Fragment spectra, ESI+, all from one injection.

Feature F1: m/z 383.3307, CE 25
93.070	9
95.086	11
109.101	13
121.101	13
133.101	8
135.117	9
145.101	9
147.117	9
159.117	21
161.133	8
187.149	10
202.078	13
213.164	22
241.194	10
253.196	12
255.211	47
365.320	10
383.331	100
Composition C27H43O+; not identified further. Class: Steroids and steroid derivatives. Estimated probability 0.99. Elutes at 20.0 min.
Ranked candidates: CC(C)=CC=CC(C)C1CCC2C3CC=C4CC(O)CCC4(C)C3CCC12C as [M+H]+ (0.13); 20,22-dihydroxycholesterol, CC(C)CCC(O)C(C)(O)C1CCC2C3CC=C4CC(O)CCC4(C)C3CCC21C as [M+H-2H2O]+ (0.09); CC(C=CC1CC1C)C1CCC2C3CCC4=CC(O)CCC4(C)C3CCC12C as [M+H]+ (0.05); CC(C)C1CCC1(C)C1CCC2C3=CC=C4CC(O)CCC4(C)C3CCC21C as [M+H]+ (0.04); none of these (0.69)
Peaks: 383.331 C27H43O+ (precursor); 365.320 C27H41+ loss of H2O; 255.211 C19H27+; 253.196 C19H25+; 241.194 C18H25+; 213.164 C16H21+; 187.149 C14H19+; 161.133 C12H17+; 159.117 C12H15+; 147.117 C11H15+; 145.101 C11H13+; 135.117 C10H15+; 133.101 C10H13+; 121.101 C9H13+; 109.101 C8H13+; 95.086 C7H11+; 93.070 C7H9+

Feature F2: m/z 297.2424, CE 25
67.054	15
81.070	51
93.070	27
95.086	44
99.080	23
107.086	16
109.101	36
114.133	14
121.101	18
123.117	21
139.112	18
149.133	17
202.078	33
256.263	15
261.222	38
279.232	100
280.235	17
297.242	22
Composition C18H33O3+; not identified further. Estimated probability 1.00. Elutes at 20.1 min.
Peaks: 297.242 C18H33O3+ (precursor); 279.232 C18H31O2+ loss of H2O; 261.222 C18H29O+ loss of 2 H2O; 149.133 C11H17+; 139.112 C9H15O+; 123.117 C9H15+; 121.101 C9H13+; 109.101 C8H13+; 107.086 C8H11+; 99.080 C6H11O+; 95.086 C7H11+; 93.070 C7H9+; 81.070 C6H9+; 67.054 C5H7+

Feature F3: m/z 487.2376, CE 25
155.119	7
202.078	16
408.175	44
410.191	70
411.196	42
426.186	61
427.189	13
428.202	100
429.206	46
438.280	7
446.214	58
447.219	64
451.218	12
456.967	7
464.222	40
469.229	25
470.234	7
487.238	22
Unknown. Elutes at 20.1 min.

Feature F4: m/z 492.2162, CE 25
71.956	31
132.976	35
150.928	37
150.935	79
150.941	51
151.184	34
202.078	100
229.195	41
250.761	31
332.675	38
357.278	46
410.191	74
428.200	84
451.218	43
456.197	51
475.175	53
Not annotated. Elutes at 20.1 min.

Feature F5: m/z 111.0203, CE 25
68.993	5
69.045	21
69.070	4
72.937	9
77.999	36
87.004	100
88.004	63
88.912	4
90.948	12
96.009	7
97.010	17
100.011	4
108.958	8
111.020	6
No annotation. Elutes at 20.3 min.

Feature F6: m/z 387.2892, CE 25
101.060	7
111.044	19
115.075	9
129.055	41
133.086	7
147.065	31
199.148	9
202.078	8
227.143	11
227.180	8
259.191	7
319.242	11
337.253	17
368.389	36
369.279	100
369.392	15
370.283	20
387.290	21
Composition C25H39O3+; not identified further. Estimated probability 0.94. Elutes at 20.5 min.
Peaks: 387.290 C25H39O3+ (precursor); 369.279 C25H37O2+ loss of H2O; 337.253 C24H33O+ loss of CH6O2; 319.242 C24H31+ loss of CH8O3; 227.180 C17H23+; 227.143 C16H19O+; 199.148 C15H19+; 129.055 C6H9O3+; 115.075 C6H11O2+; 111.044 C6H7O2+; 101.060 C5H9O2+

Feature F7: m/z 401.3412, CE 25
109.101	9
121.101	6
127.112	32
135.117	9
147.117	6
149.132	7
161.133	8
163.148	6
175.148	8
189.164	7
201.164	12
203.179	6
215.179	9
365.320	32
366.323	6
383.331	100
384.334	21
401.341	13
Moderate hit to 24-oxocholesterol (LMST01010133), CC(C)C(=O)CCC(C)C1CCC2C3CC=C4CC(O)CCC4(C)C3CCC12C; C27H44O2 as [M+H]+. The formula is firmer than the structure. Compound class: Lipids and lipid-like molecules / Steroids and steroid derivatives. Elutes at 20.6 min.
Peaks: 401.341 C27H45O2+ (precursor); 383.331 C27H43O+ loss of H2O; 365.320 C27H41+ loss of 2 H2O; 215.179 C16H23+; 201.164 C15H21+; 175.148 C13H19+; 163.148 C12H19+; 161.133 C12H17+; 147.117 C11H15+; 135.117 C10H15+; 127.112 C8H15O+; 121.101 C9H13+; 109.101 C8H13+

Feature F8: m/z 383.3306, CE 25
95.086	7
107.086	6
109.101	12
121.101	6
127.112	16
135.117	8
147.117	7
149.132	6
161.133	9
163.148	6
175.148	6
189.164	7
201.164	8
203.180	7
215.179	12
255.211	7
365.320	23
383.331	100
Composition C27H43O+; not identified further. Class: Steroids and steroid derivatives. Estimated probability 1.00. Possibly an in-source product of F7. Elutes at 20.6 min.
Peaks: 383.331 C27H43O+ (precursor); 365.320 C27H41+ loss of H2O; 255.211 C19H27+; 215.179 C16H23+; 203.180 C15H23+; 201.164 C15H21+; 189.164 C14H21+; 175.148 C13H19+; 163.148 C12H19+; 161.133 C12H17+; 149.132 C11H17+; 147.117 C11H15+; 135.117 C10H15+; 127.112 C8H15O+; 121.101 C9H13+; 109.101 C8H13+; 107.086 C8H11+; 95.086 C7H11+

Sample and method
Sample origin: Homo sapiens
Instrument: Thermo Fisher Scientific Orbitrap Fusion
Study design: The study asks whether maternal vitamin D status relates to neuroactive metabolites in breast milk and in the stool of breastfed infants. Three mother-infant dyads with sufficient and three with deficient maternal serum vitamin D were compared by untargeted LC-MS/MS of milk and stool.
Run details: clinical group: maternal vitamin D deficient (25-D <20 ng/mL); material: infant stool; extract: methanol; vitamin d status: Low; sample source: Infant Stool MS Ionization
Dataset: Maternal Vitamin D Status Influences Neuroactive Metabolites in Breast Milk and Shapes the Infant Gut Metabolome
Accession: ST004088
